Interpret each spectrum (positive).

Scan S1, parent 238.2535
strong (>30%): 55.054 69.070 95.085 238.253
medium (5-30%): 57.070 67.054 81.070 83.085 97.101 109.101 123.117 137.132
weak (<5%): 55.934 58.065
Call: Ion formula C16H32N+; adduct and structure open. tR 427 s.
Annotated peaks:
  m/z 238.253 C16H32N+ (precursor)
  m/z 137.132 C10H17+
  m/z 123.117 C9H15+
  m/z 109.101 C8H13+
  m/z 97.101 C7H13+
  m/z 95.085 C7H11+
  m/z 83.085 C6H11+
  m/z 81.070 C6H9+
  m/z 69.070 C5H9+
  m/z 67.054 C5H7+
  m/z 58.065 C3H8N+
  m/z 57.070 C4H9+
  m/z 55.054 C4H7+

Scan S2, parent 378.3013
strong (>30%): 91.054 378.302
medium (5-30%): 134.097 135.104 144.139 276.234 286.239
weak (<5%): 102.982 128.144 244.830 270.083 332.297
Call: Ion formula C23H40NO3+; adduct and structure open. tR 429 s.
Annotated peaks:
  m/z 378.302 C23H40NO3+ (precursor)
  m/z 144.139 C8H18NO+
  m/z 134.097 C9H12N+
  m/z 128.144 C8H18N+
  m/z 91.054 C7H7+

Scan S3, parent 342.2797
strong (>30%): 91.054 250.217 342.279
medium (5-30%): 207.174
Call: Ion formula C23H36NO+; adduct and structure open. tR 429 s.
Annotated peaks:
  m/z 342.279 C23H36NO+ (precursor)
  m/z 250.217 C16H28NO+ (C7H8 lost)
  m/z 207.174 C14H23O+
  m/z 91.054 C7H7+

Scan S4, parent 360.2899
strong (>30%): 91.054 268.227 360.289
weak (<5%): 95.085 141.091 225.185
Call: Ion formula C23H38NO2+; adduct and structure open. Likely class: Benzene and substituted derivatives. tR 431 s.
Annotated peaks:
  m/z 360.289 C23H38NO2+ (precursor)
  m/z 268.227 C16H30NO2+ (C7H8 lost)
  m/z 225.185 C14H25O2+
  m/z 91.054 C7H7+

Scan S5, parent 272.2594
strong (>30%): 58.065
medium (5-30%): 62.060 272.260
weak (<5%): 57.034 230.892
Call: Ion formula C16H34NO2+; adduct and structure open. tR 433 s.
Annotated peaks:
  m/z 272.260 C16H34NO2+ (precursor)
  m/z 62.060 C2H8NO+
  m/z 58.065 C3H8N+

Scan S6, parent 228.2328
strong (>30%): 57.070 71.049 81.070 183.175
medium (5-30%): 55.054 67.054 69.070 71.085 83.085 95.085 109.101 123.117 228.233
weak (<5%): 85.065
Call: Ion formula C14H30NO+; adduct and structure open. tR 434 s.
Annotated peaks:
  m/z 228.233 C14H30NO+ (precursor)
  m/z 183.175 C12H23O+ (C2H7N lost)
  m/z 123.117 C9H15+
  m/z 109.101 C8H13+
  m/z 95.085 C7H11+
  m/z 83.085 C6H11+
  m/z 81.070 C6H9+
  m/z 71.085 C5H11+
  m/z 71.049 C4H7O+
  m/z 69.070 C5H9+
  m/z 67.054 C5H7+
  m/z 57.070 C4H9+
  m/z 55.054 C4H7+

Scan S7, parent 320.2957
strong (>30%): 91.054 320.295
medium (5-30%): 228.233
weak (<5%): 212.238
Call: Ion formula C21H38NO+; adduct and structure open. Likely class: Benzene and substituted derivatives. tR 438 s.
Ranked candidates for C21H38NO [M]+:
  benzyl-(2-hydroxydodecyl)-dimethylazanium, CCCCCCCCCCC(O)C[N+](C)(C)Cc1ccccc1: 0.18
  benzyl-(12-hydroxydodecyl)-dimethylazanium, C[N+](C)(CCCCCCCCCCCCO)Cc1ccccc1: 0.12
  benzyl-(11-hydroxydodecyl)-dimethylazanium, CC(O)CCCCCCCCCC[N+](C)(C)Cc1ccccc1: 0.05
  other: 0.65
Annotated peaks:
  m/z 320.295 C21H38NO+ (precursor)
  m/z 228.233 C14H30NO+ (C7H8 lost)
  m/z 212.238 C14H30N+
  m/z 91.054 C7H7+

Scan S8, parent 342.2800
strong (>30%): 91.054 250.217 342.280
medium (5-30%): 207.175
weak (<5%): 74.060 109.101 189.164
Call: Ion formula C23H36NO+; adduct and structure open. tR 439 s.
Annotated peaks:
  m/z 342.280 C23H36NO+ (precursor)
  m/z 250.217 C16H28NO+ (C7H8 lost)
  m/z 207.175 C14H23O+
  m/z 109.101 C8H13+
  m/z 91.054 C7H7+
  m/z 74.060 C3H8NO+

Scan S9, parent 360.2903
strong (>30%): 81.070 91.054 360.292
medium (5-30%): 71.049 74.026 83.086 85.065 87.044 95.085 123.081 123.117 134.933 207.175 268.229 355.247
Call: Tentative composition C23H38NO2+. tR 440 s.
Annotated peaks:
  m/z 360.292 C23H38NO2+ (precursor)
  m/z 207.175 C14H23O+
  m/z 123.117 C9H15+
  m/z 123.081 C8H11O+
  m/z 95.085 C7H11+
  m/z 91.054 C7H7+
  m/z 87.044 C4H7O2+
  m/z 85.065 C5H9O+
  m/z 83.086 C6H11+
  m/z 81.070 C6H9+
  m/z 71.049 C4H7O+

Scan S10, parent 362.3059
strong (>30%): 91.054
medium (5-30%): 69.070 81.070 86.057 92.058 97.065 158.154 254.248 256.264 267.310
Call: Ion formula C23H40NO2+; adduct and structure open. tR 440 s.
Annotated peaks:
  m/z 256.264 C16H34NO+
  m/z 254.248 C16H32NO+
  m/z 158.154 C9H20NO+
  m/z 97.065 C6H9O+
  m/z 91.054 C7H7+
  m/z 81.070 C6H9+
  m/z 69.070 C5H9+

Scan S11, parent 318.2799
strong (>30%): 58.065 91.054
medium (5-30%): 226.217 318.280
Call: Ion C21H36NO+, likely [M]+ of C21H36NO; structure open. Likely class: Benzene and substituted derivatives. tR 442 s.
Ranked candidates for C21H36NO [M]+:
  CC(=O)CCCCCCCCCC[N+](C)(C)Cc1ccccc1 (in silico): 0.23
  other: 0.77
Annotated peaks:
  m/z 318.280 C21H36NO+ (precursor)
  m/z 226.217 C14H28NO+ (C7H8 lost)
  m/z 91.054 C7H7+
  m/z 58.065 C3H8N+

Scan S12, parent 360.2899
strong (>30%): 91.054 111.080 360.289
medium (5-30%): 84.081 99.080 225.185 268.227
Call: Ion formula C23H38NO2+; adduct and structure open. Likely class: Benzene and substituted derivatives. tR 443 s.
Annotated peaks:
  m/z 360.289 C23H38NO2+ (precursor)
  m/z 268.227 C16H30NO2+ (C7H8 lost)
  m/z 225.185 C14H25O2+
  m/z 111.080 C7H11O+
  m/z 99.080 C6H11O+
  m/z 91.054 C7H7+
  m/z 84.081 C5H10N+

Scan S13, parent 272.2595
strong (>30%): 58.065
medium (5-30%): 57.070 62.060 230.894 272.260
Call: Ion formula C16H34NO2+; adduct and structure open. tR 443 s.
Annotated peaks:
  m/z 272.260 C16H34NO2+ (precursor)
  m/z 62.060 C2H8NO+
  m/z 58.065 C3H8N+
  m/z 57.070 C4H9+

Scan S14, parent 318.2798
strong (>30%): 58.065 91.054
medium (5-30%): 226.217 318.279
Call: Ion C21H36NO+, likely [M]+ of C21H36NO; structure open. Likely class: Benzene and substituted derivatives. tR 447 s.
Ranked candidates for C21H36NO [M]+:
  CC(=O)CCCCCCCCCC[N+](C)(C)Cc1ccccc1 (in silico): 0.23
  other: 0.77
Annotated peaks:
  m/z 318.279 C21H36NO+ (precursor)
  m/z 226.217 C14H28NO+ (C7H8 lost)
  m/z 91.054 C7H7+
  m/z 58.065 C3H8N+

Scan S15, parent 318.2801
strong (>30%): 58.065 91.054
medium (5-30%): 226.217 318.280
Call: Ion C21H36NO+, likely [M]+ of C21H36NO; structure open. Likely class: Benzene and substituted derivatives. tR 455 s.
Ranked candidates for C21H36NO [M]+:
  CC(=O)CCCCCCCCCC[N+](C)(C)Cc1ccccc1 (in silico): 0.23
  other: 0.77
Annotated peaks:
  m/z 318.280 C21H36NO+ (precursor)
  m/z 226.217 C14H28NO+ (C7H8 lost)
  m/z 91.054 C7H7+
  m/z 58.065 C3H8N+

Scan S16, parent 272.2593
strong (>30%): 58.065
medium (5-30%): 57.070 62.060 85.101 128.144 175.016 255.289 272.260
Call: Ion formula C16H34NO2+; adduct and structure open. May be an in-source fragment. tR 461 s.
Annotated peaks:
  m/z 272.260 C16H34NO2+ (precursor)
  m/z 128.144 C8H18N+
  m/z 85.101 C6H13+
  m/z 62.060 C2H8NO+
  m/z 58.065 C3H8N+
  m/z 57.070 C4H9+

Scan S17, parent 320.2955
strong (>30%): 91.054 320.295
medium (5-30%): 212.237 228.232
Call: Ion formula C21H38NO+; adduct and structure open. Likely class: Benzene and substituted derivatives. tR 462 s.
Annotated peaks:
  m/z 320.295 C21H38NO+ (precursor)
  m/z 228.232 C14H30NO+ (C7H8 lost)
  m/z 212.237 C14H30N+
  m/z 91.054 C7H7+

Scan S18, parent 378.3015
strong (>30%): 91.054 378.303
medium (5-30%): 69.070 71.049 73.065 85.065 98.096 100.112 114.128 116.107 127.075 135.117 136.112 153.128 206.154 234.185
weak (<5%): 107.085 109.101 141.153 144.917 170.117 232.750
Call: Ion formula C23H40NO3+; adduct and structure open. tR 462 s.
Annotated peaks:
  m/z 378.303 C23H40NO3+ (precursor)
  m/z 234.185 C15H24NO+
  m/z 206.154 C13H20NO+
  m/z 170.117 C9H16NO2+
  m/z 153.128 C10H17O+
  m/z 136.112 C9H14N+
  m/z 135.117 C10H15+
  m/z 127.075 C7H11O2+
  m/z 116.107 C6H14NO+
  m/z 114.128 C7H16N+
  m/z 100.112 C6H14N+
  m/z 98.096 C6H12N+
  m/z 91.054 C7H7+
  m/z 85.065 C5H9O+
  m/z 73.065 C4H9O+
  m/z 71.049 C4H7O+
  m/z 69.070 C5H9+

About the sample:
Source: Burkholderia
Mass spectrometer: Orbitrap ID-X
Method: Orbitrap ID-X LC-MS/MS
Extract: butanol
Genotype: empty vector control
Title: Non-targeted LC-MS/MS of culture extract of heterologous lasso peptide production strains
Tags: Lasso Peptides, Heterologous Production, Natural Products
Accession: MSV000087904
